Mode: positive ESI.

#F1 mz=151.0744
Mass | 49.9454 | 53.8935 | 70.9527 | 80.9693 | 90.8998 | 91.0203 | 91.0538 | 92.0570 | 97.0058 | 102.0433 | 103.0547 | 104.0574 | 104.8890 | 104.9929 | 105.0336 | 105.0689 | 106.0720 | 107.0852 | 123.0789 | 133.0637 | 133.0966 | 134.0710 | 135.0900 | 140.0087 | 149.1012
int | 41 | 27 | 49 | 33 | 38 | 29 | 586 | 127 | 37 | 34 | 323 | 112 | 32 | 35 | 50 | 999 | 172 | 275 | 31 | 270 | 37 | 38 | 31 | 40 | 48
label | - | - | - | - | - | - | C7H7+ (loss of C2H4O2) | - | - | - | C8H7+ (loss of CH4O2) | - | - | - | C7H5O+ (loss of C2H6O) | C8H9+ (loss of CH2O2) | - | C8H11+ (loss of CO2) | - | C9H9O+ (loss of H2O) | - | - | - | - | -
Call: Ion C9H11O2+, likely [M+H]+ of C9H10O2; structure open. Likely class: Benzene and substituted derivatives. (p = 0.98). Retention time: 206 s.
Chance of each structure for C9H10O2 [M+H]+: 3,5-dimethylbenzoic acid, Cc1cc(C)cc(C(=O)O)c1 (0.12); 3,4-Dimethylbenzoic acid, Cc1ccc(C(=O)O)cc1C (0.05); 2,4-dimethylbenzoic acid, Cc1ccc(C(=O)O)c(C)c1 (0.04); none of these (0.79)

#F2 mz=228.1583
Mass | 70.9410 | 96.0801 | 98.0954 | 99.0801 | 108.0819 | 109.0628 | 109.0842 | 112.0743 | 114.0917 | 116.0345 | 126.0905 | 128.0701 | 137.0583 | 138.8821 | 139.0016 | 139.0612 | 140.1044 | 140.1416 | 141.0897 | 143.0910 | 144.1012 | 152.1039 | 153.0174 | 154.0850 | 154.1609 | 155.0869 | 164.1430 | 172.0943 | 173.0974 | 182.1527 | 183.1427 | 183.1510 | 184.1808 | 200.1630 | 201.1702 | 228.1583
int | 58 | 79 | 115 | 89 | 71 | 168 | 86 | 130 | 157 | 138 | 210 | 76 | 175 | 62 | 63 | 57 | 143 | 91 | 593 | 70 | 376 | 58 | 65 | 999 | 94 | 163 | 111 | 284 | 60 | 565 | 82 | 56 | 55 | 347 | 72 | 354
label | - | C6H10N+ | C6H12N+ | C6H11O+ | - | - | - | C6H10NO+ | C6H12NO+ | C4H6NO3+ | C7H12NO+ | C6H10NO2+ | - | - | - | - | - | C9H18N+ (loss of C3H4O3) | C8H13O2+ (loss of C4H9NO) | - | C7H14NO2+ (loss of C5H8O) | - | - | C8H12NO2+ (loss of C4H10O) | - | - | C11H18N+ (loss of CH2O2 + H2O) | - | - | C11H20NO+ (loss of CH2O2) | - | - | - | C11H22NO2+ (loss of CO) | - | C12H22NO3+ (precursor)
Call: Ion C12H22NO3+, likely [M+H]+ of C12H21NO3; structure open. (p = 0.85). Retention time: 210 s.

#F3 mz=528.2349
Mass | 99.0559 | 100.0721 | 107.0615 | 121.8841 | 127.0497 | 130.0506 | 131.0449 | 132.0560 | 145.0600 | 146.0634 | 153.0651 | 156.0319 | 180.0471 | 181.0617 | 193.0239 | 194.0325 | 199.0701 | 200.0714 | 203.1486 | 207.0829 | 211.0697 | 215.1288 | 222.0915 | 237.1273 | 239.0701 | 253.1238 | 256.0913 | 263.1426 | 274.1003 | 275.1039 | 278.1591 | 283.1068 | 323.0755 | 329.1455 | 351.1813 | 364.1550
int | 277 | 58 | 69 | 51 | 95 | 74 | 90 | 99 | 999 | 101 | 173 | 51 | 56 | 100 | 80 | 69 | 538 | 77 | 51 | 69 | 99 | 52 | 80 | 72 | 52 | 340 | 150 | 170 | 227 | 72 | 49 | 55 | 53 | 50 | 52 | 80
label | C4H7N2O+ | - | - | - | C5H7N2O2+ | C5H8NO3+ | C4H7N2O3+ | C7H6N3+ | C5H9N2O3+ | - | C7H9N2O2+ | C3H10NO4S+ | C9H10NOS+ | C8H9N2O3+ | C8H5N2O4+ | - | C8H11N2O4+ | - | - | C12H15OS+ | C9H11N2O4+ | C11H19O4+ | - | - | - | C14H21O2S+ | - | - | - | - | C12H24NO6+ | C16H15N2O3+ | C15H15O8+ | - | - | -
Call: Ion C24H38N3O8S+, likely [M+H]+ of C24H37N3O8S; structure open. Likely class: Carboxylic acids and derivatives. (p = 0.91). Retention time: 211 s.
Chance of each structure for C24H37N3O8S [M+H]+: CC(C)(C)c1cc(S(=O)CC(NC(=O)CCC(N)C(=O)O)C(=O)NCC(=O)O)cc(C(C)(C)C)c1O (in silico) (0.21); none of these (0.79)

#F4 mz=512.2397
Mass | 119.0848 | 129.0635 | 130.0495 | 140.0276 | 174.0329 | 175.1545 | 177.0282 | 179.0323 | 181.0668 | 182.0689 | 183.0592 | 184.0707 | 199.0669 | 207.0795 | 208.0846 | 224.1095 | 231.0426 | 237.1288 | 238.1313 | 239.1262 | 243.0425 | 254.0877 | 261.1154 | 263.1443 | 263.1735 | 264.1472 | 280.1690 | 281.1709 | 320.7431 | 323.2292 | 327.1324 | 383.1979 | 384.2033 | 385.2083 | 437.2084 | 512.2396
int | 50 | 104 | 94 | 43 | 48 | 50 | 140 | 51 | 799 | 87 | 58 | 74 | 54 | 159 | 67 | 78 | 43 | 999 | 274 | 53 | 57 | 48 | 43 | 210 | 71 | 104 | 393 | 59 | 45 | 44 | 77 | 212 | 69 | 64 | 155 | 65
label | C9H11+ | - | C5H8NO3+ | C5H6N3S+ | - | - | C8H5N2O3+ | C9H7O4+ | C10H13OS+ | - | - | - | - | - | - | C12H18NOS+ | - | - | - | C13H19O4+ | - | - | C12H21O4S+ | - | C15H23N2O2+ | - | - | - | - | - | - | C19H31N2O4S+ | - | - | C22H33N2O5S+ (loss of C2H5NO2) | C24H38N3O7S+ (precursor)
Call: Ion C24H38N3O7S+, likely [M+H]+ of C24H37N3O7S; structure open. Likely class: Carboxylic acids and derivatives. (p = 0.94). Retention time: 230 s.
Chance of each structure for C24H37N3O7S [M+H]+: CC(C)(C)c1cc(SCC(NC(=O)CCC(N)C(=O)O)C(=O)NCC(=O)O)cc(C(C)(C)C)c1O (in silico) (0.23); none of these (0.77)

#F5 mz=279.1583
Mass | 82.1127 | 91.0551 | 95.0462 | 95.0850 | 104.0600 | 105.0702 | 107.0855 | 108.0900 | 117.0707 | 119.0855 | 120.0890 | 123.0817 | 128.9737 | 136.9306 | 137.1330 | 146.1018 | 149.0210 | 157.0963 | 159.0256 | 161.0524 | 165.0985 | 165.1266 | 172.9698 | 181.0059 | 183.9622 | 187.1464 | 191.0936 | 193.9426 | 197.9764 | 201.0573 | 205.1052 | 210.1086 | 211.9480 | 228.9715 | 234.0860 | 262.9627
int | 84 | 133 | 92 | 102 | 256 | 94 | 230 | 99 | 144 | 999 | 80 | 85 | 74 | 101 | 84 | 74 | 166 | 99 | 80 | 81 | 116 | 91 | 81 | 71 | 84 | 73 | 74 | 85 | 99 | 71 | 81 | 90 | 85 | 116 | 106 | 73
label | - | C7H7+ | - | C7H11+ | - | C8H9+ | C8H11+ | - | C9H9+ | C9H11+ | - | - | - | - | C10H17+ | - | - | - | - | - | - | C11H17O+ | - | - | - | C14H19+ (loss of C2H4O4) | - | - | - | - | - | - | - | - | - | -
Call: Composition C16H23O4+; not identified further. (p = 0.93). Retention time: 279 s.

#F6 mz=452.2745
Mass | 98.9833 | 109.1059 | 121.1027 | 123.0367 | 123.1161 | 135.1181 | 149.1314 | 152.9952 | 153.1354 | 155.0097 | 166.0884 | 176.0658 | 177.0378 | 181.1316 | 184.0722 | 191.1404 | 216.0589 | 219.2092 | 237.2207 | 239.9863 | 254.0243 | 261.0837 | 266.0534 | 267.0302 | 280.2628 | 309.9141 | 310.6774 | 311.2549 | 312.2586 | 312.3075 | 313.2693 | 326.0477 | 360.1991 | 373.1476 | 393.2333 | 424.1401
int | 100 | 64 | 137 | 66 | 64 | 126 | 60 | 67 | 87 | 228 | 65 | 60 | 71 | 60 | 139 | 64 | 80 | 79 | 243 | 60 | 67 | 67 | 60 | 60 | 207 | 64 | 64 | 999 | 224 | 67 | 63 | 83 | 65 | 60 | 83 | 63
label | H4O4P+ | - | - | - | C9H15+ | - | C11H17+ | C3H6O5P+ | - | C3H8O5P+ | - | - | - | - | - | - | - | C16H27+ | C16H29O+ | - | - | - | - | - | C18H34NO+ | - | - | C19H35O3+ | - | - | - | - | - | - | - | -
Call: Composition C21H43NO7P+; not identified further. Likely class: Glycerophospholipids. (p = 0.93). Retention time: 317 s.

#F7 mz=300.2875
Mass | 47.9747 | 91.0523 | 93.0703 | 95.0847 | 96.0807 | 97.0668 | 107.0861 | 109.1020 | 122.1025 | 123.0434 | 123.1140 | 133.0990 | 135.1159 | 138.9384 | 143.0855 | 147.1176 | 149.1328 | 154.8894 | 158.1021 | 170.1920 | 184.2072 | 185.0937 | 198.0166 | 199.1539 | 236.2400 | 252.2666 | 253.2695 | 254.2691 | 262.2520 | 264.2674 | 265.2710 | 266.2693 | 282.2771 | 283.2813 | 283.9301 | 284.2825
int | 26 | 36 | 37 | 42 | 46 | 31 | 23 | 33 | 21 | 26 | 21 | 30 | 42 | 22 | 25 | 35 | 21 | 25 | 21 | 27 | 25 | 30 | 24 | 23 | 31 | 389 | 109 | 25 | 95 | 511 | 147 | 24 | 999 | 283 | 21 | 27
label | - | - | C7H9+ | C7H11+ | C6H10N+ | - | C8H11+ | C8H13+ | - | - | - | - | C10H15+ | - | - | - | C11H17+ | - | - | - | - | - | - | - | - | C17H34N+ (loss of CH4O2) | - | - | - | C18H34N+ (loss of 2 H2O) | - | - | C18H36NO+ (loss of H2O) | - | - | -
Call: Level 3: C18H37NO2 | [M+H]+ | SPB 18:1;O2 or isomer. (sphingoid base). Retention time: 327 s.

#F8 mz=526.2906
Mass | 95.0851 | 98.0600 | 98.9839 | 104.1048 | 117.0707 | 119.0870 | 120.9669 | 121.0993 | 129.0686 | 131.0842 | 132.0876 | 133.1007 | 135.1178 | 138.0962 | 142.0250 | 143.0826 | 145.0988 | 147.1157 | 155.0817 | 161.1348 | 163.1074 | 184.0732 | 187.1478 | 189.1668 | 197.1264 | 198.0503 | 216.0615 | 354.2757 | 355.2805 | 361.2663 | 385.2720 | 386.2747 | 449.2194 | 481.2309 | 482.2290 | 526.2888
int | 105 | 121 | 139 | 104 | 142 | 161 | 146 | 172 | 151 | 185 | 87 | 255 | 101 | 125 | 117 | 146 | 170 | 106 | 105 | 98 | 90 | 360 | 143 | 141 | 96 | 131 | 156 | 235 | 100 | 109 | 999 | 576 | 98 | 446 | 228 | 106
label | C7H11+ | C5H8NO+ | H4O4P+ | - | C9H9+ | - | C2H2O4P+ | - | C10H9+ | C10H11+ | - | C10H13+ | C10H15+ | - | C2H9NO4P+ | - | - | C11H15+ | C5H16O3P+ | - | - | - | C14H19+ | - | - | C5H13NO5P+ | C5H15NO6P+ | - | - | - | C25H37O3+ | - | - | C25H38O7P+ (loss of C2H7N) | C24H37NO7P+ (loss of C3H8) | C27H45NO7P+ (precursor)
Call: Composition C27H45NO7P+; not identified further. Likely class: Glycerophospholipids. (p = 0.99). Retention time: 341 s.

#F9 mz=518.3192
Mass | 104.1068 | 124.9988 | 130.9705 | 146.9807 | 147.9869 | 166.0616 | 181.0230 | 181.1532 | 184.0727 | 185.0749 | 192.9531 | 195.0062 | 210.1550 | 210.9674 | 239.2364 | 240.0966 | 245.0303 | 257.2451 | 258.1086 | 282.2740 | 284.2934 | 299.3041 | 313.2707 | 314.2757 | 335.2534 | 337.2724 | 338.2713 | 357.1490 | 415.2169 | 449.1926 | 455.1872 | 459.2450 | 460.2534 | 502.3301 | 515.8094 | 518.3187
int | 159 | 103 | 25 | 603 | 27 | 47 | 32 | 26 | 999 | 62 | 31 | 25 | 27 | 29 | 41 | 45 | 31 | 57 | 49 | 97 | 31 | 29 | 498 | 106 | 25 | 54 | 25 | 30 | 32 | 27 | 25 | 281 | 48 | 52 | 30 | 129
label | C5H14NO+ | - | - | C2H5NaO4P+ | - | - | - | - | - | - | - | - | - | - | C16H31O+ | - | - | C16H33O2+ | - | - | - | - | C19H37O3+ | - | - | - | - | - | - | - | - | C21H41NaO7P+ (loss of C3H9N) | - | - | - | C24H50NNaO7P+ (precursor)
Call: Composition C24H50NNaO7P+; not identified further. Likely class: Glycerophospholipids. (p = 1.00). Retention time: 344 s.

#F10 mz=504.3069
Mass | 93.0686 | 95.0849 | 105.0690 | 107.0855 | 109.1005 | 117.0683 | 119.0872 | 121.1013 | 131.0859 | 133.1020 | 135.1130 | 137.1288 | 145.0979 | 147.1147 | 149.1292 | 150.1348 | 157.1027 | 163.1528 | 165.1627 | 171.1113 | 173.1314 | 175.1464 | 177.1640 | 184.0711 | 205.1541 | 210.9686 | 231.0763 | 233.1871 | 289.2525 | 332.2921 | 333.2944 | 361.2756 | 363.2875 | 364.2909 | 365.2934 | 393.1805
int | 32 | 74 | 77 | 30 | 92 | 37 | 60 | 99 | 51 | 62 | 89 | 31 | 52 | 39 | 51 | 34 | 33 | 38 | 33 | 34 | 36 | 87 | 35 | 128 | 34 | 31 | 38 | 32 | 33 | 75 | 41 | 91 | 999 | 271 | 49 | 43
label | - | C7H11+ | C8H9+ | - | C8H13+ | - | - | C9H13+ | C10H11+ | C10H13+ | - | - | - | - | - | - | - | - | - | - | - | C13H19+ | - | - | - | - | - | - | - | C22H38NO+ | - | C23H37O3+ | C23H39O3+ | - | - | -
Call: Composition C25H47NO7P+; not identified further. Likely class: Glycerophospholipids. (p = 1.00). Retention time: 351 s.

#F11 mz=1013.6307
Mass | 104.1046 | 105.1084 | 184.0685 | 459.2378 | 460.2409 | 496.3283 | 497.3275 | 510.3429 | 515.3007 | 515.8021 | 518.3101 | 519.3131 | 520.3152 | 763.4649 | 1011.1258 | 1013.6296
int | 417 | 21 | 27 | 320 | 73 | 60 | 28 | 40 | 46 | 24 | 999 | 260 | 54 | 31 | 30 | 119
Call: C27H45NO7, [2M+Na]+: Ser-CA or an isomer (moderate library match). CC(CCC(=O)NC(CO)C(=O)O)C1CCC2C3C(O)CC4CC(O)CCC4(C)C3CC(O)C12C Alternative with the same formula: Ser-aMCA (CC(CCC(=O)NC(CO)C(=O)O)C1CCC2C3C(O)C(O)C4CC(O)CCC4(C)C3CCC12C). Belongs to Lipids and lipid-like molecules > Steroids and steroid derivatives. Retention time: 356 s.

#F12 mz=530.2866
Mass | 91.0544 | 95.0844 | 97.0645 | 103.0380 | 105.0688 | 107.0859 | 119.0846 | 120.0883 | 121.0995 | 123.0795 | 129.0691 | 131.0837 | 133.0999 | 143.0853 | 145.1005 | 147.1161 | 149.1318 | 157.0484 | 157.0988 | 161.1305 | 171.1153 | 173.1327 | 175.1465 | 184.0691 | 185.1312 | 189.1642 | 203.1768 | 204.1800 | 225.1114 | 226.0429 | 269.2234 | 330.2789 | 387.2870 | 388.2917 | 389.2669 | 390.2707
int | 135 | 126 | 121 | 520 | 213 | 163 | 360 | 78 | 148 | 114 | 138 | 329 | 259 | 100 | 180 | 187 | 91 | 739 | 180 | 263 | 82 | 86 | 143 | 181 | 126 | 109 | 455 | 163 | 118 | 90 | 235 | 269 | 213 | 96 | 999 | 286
label | C7H7+ | C7H11+ | C6H9O+ | C4H7O3+ | C8H9+ | C8H11+ | C9H11+ | - | C9H13+ | C8H11O+ | C10H9+ | - | C10H13+ | C11H11+ | C11H13+ | C11H15+ | C11H17+ | C7H9O4+ | - | - | C13H15+ | C13H17+ | C13H19+ | - | C14H17+ | C14H21+ | - | - | C12H17O4+ | - | C20H29+ | C22H36NO+ | C25H39O3+ | - | C24H37O4+ | -
Call: Composition C26H45NO8P+; not identified further. Likely class: Glycerophospholipids. (p = 0.98). Retention time: 363 s.

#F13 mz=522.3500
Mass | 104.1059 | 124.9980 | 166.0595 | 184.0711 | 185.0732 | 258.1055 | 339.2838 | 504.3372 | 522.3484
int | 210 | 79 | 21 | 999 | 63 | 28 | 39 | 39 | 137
label | C5H14NO+ | - | - | - | - | - | - | - | C26H53NO7P+ (precursor)
Call: Composition C26H53NO7P+; not identified further. Likely class: Glycerophospholipids. (p = 1.00). Retention time: 373 s.

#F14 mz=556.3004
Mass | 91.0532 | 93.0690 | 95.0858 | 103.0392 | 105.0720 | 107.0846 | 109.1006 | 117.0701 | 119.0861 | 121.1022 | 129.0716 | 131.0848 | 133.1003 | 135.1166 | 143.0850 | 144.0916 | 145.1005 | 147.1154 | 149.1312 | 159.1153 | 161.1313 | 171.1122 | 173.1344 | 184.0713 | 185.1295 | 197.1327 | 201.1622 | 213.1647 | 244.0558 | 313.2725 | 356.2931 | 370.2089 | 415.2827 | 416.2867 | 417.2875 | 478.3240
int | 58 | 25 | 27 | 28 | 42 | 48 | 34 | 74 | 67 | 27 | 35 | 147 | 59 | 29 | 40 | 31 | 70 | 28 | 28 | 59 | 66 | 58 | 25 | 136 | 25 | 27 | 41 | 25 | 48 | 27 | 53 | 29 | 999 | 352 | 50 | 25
label | C7H7+ | - | - | - | - | C8H11+ | - | C9H9+ | C9H11+ | - | - | C10H11+ | C10H13+ | - | - | - | C11H13+ | - | - | C12H15+ | C12H17+ | - | - | - | - | - | C15H21+ | - | C6H15NO7P+ | - | C24H38NO+ | - | C26H39O4+ | - | - | -
Call: Composition C28H47NO8P+; not identified further. Likely class: Glycerophospholipids. (p = 0.97). Retention time: 376 s.

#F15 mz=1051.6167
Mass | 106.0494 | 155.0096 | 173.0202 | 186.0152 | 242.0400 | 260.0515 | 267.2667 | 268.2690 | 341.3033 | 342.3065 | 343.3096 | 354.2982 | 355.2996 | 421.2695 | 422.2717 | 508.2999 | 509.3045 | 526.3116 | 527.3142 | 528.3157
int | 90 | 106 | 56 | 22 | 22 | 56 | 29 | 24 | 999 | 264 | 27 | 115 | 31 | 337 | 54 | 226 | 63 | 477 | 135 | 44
label | C3H8NO3+ | - | - | - | - | C6H15NO8P+ | - | - | C21H41O3+ | - | - | C21H40NO3+ | - | - | - | - | - | - | - | -
Call: Composition C48H97N2O18P2+; not identified further. Likely class: Glycerophospholipids. (p = 0.95). Retention time: 396 s.

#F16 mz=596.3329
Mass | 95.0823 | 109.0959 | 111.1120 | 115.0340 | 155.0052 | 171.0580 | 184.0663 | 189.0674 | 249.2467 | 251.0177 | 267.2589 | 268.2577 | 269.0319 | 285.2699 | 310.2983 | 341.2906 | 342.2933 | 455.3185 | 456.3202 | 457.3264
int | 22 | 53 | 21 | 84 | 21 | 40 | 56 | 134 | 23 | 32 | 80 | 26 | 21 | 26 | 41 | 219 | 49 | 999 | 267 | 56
label | - | - | - | - | - | - | - | C8H14O3P+ | - | - | - | - | - | - | - | - | - | - | - | -
Call: Fragments are those of a phosphatidylethanolamine. Mass fits PE 26:6, C31H50NO8P, as [M+H]+. Retention time: 424 s.

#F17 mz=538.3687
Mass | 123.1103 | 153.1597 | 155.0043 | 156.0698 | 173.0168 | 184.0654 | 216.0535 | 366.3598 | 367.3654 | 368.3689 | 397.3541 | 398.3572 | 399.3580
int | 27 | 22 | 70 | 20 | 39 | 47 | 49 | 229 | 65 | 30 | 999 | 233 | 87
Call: No annotation. Retention time: 515 s.

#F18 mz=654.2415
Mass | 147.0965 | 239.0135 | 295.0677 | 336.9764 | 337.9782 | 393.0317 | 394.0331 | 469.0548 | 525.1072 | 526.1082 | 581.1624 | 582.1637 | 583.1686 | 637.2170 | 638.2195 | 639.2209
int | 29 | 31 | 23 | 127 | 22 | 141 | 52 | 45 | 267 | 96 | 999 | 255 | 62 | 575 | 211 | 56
label | - | - | - | - | - | - | - | C21H16F3O7S+ | - | - | - | - | - | C31H36F3N2O7S+ (loss of NH3) | - | -
Call: The ion is best explained as C31H39F3N3O7S+. Retention time: 581 s.

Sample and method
Organism or sample type: Homo sapiens
Mass spectrometer: maXis
Study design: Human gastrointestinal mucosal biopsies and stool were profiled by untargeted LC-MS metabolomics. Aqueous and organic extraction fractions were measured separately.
Sample metadata: method: organic extract, maXis; material: gastrointestinal mucosal biopsy or stool
Data set: Human dataset
Tags: Human, Gastrointestinal tract
